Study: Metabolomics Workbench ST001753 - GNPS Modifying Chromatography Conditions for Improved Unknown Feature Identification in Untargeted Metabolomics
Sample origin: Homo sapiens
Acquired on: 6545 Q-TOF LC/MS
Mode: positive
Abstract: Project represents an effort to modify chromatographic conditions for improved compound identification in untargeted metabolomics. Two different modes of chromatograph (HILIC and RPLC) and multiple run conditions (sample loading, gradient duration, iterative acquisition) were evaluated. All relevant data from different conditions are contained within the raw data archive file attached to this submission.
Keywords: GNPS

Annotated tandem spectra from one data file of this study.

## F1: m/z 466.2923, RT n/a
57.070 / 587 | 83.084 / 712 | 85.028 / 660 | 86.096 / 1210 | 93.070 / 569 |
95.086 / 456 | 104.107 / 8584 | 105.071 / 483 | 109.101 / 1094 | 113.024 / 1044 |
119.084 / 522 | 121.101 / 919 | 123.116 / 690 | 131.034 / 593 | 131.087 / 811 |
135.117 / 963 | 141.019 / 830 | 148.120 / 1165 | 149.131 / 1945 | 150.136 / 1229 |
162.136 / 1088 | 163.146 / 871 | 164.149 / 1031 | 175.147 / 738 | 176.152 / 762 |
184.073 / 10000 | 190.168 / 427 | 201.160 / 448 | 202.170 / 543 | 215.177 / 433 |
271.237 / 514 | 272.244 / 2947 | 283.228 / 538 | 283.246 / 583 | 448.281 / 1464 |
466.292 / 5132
Fragments are those of a lysophosphatidylcholine. Mass fits LPC 14:1, C22H44NO7P, as [M+H]+.
Peak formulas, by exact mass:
57.070 C4H9+
85.028 C4H5O2+
86.096 C5H12N+
93.070 C7H9+
95.086 C7H11+
104.107 C5H14NO+
109.101 C8H13+
113.024 C5H5O3+
121.101 C9H13+
123.116 C9H15+
131.034 C5H7O4+
135.117 C10H15+
141.019 C6H5O4+
175.147 C13H19+
184.073 C5H15NO4P+
448.281 C22H43NO6P+
466.292 precursor

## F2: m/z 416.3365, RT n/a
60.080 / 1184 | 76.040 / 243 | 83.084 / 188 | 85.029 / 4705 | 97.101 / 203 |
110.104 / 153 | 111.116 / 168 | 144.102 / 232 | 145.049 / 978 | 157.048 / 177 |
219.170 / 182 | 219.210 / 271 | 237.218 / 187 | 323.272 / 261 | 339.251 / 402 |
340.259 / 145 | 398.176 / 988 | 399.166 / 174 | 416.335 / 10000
Level 3: CAR 16:0;O | C23H45NO5 | [M+H]+.
Peak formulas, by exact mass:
60.080 C3H10N+
76.040 C2H6NO2+
85.029 C4H5O2+
97.101 C7H13+
144.102 C7H14NO2+
145.049 C6H9O4+
219.210 C16H27+
339.251 C20H35O4+
416.335 precursor

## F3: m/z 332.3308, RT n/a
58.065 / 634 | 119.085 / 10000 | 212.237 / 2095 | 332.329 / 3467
Composition C23H42N+; not identified further. Likely class: Benzene and substituted derivatives. (p = 1.00).
Peak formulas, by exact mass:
58.065 C3H8N+
119.085 C9H11+
212.237 C14H30N+
332.329 precursor
